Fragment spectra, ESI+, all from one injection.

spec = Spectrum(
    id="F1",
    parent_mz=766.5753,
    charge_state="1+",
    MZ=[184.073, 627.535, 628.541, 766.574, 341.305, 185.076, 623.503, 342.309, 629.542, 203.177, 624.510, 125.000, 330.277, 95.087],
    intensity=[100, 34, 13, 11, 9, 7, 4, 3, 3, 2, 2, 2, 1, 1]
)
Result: [M+H]+ of PC O-36:5, C44H80NO7P (rule-based lipid annotation). RT = 663 s.
Fragment ions: 766.574: C44H81NO7P+ (precursor); 627.535: C41H71O4+ (loss of C3H10NO3P); 341.305: C21H41O3+

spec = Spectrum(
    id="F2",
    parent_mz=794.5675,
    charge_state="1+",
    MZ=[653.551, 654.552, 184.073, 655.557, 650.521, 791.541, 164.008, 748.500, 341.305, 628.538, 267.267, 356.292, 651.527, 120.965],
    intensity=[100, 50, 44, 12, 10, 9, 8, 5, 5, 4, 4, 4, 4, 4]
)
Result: Composition C45H81NO8P+; not identified further. RT = 635 s.
Fragment ions: 653.551: C43H73O4+ (loss of C2H8NO4P); 341.305: C21H41O3+

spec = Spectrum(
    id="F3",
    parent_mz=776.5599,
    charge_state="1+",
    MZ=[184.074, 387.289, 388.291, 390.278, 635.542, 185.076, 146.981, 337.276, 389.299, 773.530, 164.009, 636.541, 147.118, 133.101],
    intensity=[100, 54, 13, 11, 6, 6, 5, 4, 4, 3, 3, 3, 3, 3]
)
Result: Composition C45H79NO7P+; not identified further. RT = 583 s.
Fragment ions: 635.542: C43H71O3+ (loss of C2H8NO4P); 387.289: C25H39O3+

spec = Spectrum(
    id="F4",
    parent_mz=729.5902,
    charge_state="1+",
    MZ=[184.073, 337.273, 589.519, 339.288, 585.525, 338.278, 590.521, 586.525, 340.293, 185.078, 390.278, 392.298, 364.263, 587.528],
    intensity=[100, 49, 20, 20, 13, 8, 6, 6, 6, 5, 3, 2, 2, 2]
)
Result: Level 3: SM 36:2;O2 | C41H81N2O6P | [M+H]+. Only the total of carbons and double bonds is known. RT = 597 s.
Fragment ions: 339.288: C21H39O3+; 337.273: C21H37O3+

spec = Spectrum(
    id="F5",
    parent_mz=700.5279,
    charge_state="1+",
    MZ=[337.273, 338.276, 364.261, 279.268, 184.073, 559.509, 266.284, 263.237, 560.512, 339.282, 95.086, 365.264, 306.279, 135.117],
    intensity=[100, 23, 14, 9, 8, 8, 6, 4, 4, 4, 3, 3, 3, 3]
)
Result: Composition C39H75NO7P+; not identified further. Likely class: Glycerophospholipids. RT = 597 s.
Fragment ions: 559.509: C37H67O3+ (loss of C2H8NO4P); 364.261: C18H39NO4P+; 337.273: C21H37O3+; 279.268: C19H35O+; 266.284: C18H36N+

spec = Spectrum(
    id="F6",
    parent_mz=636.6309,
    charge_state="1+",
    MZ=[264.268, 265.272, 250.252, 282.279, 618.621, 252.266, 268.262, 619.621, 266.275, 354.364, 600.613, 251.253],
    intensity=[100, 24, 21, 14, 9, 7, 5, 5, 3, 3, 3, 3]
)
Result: ceramide; Cer 18:1;O2/23:0; C41H81NO3; [M+H]+. RT = 770 s.
Fragment ions: 618.621: C41H80NO2+ (loss of H2O); 282.279: C18H36NO+; 268.262: C17H34NO+; 264.268: C18H34N+; 250.252: C17H32N+

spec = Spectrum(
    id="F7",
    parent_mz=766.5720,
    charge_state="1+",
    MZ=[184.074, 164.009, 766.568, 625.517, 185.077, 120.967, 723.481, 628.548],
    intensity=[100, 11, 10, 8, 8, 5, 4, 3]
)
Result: Level 3: PC O-36:5 | C44H80NO7P | [M+H]+. RT = 768 s

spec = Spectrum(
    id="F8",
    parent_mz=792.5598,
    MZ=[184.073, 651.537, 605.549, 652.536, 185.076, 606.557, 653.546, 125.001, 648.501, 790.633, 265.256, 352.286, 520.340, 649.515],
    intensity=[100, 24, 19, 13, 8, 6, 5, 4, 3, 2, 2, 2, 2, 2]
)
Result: Unassigned. RT = 555 s

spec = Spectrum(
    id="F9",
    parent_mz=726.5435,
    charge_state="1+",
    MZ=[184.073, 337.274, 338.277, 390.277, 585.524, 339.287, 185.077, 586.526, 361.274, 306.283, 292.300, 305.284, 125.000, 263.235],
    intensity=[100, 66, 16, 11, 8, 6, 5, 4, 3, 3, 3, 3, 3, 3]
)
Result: Composition C41H77NO7P+; not identified further. RT = 606 s.
Fragment ions: 585.524: C39H69O3+ (loss of C2H8NO4P); 337.274: C21H37O3+

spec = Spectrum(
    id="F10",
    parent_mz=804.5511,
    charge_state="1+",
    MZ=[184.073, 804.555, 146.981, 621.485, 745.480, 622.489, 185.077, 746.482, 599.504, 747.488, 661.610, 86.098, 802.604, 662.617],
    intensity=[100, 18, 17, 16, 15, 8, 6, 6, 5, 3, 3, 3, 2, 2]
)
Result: Lipid PC 38:7 (C46H78NO8P, [M+H]+); chains and positions are not fixed. RT = 571 s.
Fragment ions: 804.555: C46H79NO8P+ (precursor); 745.480: C43H70O8P+ (loss of C3H9N); 599.504: C39H67O4+

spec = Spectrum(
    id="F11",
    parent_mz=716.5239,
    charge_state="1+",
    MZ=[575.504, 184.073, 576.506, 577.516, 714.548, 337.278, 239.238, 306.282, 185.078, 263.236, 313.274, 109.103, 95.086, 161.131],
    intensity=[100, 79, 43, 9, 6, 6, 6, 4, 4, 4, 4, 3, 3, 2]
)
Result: Composition C39H75NO8P+; not identified further. RT = 557 s.
Fragment ions: 575.504: C37H67O4+ (loss of C2H8NO4P); 239.238: C16H31O+

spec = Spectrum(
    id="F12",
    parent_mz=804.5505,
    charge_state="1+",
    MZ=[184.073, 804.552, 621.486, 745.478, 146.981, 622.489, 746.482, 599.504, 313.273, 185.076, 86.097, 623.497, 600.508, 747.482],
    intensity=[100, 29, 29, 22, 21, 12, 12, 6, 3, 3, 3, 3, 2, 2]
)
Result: Lipid PC 38:7 (C46H78NO8P, [M+H]+); chains and positions are not fixed. RT = 604 s.
Fragment ions: 804.552: C46H79NO8P+ (precursor); 745.478: C43H70O8P+ (loss of C3H9N); 599.504: C39H67O4+

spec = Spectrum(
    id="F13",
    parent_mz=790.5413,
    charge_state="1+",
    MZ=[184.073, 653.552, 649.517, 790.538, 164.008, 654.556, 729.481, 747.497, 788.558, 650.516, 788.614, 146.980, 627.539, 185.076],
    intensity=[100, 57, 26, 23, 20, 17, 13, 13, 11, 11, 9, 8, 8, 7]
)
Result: Composition C45H77NO8P+; not identified further. RT = 651 s.
Fragment ions: 790.538: C45H77NO8P+ (precursor); 747.497: C43H72O8P+ (loss of C2H5N); 653.552: C43H73O4+ (loss of C2H4NO4P); 650.516: C42H68NO4+ (loss of C3H9O4P)

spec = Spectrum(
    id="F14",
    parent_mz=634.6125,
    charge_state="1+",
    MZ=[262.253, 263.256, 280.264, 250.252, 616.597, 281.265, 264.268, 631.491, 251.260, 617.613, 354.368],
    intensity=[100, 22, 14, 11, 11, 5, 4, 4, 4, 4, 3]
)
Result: C41H80NO3+; most likely C41H79NO3 as [M+H]+. No structure assigned. RT = 662 s.
Fragment ions: 280.264: C18H34NO+; 264.268: C18H34N+; 262.253: C18H32N+

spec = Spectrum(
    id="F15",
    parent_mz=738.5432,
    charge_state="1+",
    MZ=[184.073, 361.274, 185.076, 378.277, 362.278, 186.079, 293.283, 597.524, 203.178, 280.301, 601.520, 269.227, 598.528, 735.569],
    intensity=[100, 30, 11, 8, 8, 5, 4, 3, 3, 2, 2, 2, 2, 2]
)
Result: Lipid: PC O-34:5 (C42H76NO7P, [M+H]+). Sum composition; the individual chains are not resolved. RT = 617 s.
Fragment ions: 378.277: C19H41NO4P+; 361.274: C23H37O3+; 293.283: C20H37O+

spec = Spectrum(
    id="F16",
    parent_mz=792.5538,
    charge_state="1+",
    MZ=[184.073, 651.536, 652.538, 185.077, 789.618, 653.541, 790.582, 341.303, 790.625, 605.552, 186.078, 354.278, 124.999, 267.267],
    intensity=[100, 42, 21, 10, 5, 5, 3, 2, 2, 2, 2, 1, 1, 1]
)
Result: Composition C45H79NO8P+; not identified further. RT = 598 s.
Fragment ions: 651.536: C43H71O4+ (loss of C2H8NO4P)

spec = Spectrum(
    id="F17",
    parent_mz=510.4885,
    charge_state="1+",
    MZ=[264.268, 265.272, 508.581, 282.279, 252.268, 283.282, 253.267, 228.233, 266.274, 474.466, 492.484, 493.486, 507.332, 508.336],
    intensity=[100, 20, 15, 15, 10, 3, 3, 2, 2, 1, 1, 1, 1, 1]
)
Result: Cer 18:1;O2/14:0, C32H63NO3, [M+H]+; ceramide by its class-specific fragments. Double-bond positions are not determined. RT = 647 s.
Fragment ions: 282.279: C18H36NO+; 264.268: C18H34N+; 252.268: C17H34N+

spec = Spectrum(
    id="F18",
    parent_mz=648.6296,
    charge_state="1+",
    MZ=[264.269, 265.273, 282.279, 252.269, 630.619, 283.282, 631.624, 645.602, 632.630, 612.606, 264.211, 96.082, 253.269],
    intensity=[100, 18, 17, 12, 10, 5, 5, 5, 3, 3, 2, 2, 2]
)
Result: [M+H]+ of Cer 18:1;O2/24:1, C42H81NO3 (rule-based lipid annotation). Double-bond positions are not determined. RT = 706 s.
Fragment ions: 630.619: C42H80NO2+ (loss of H2O); 282.279: C18H36NO+; 264.269: C18H34N+; 252.269: C17H34N+

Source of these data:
Source given for the study: food metagenome
Acquired on: maXis
Setting: food
Material: small trout
Extract: ethanol
Method: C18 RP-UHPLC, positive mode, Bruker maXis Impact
Food type: Trout_raw
Dataset: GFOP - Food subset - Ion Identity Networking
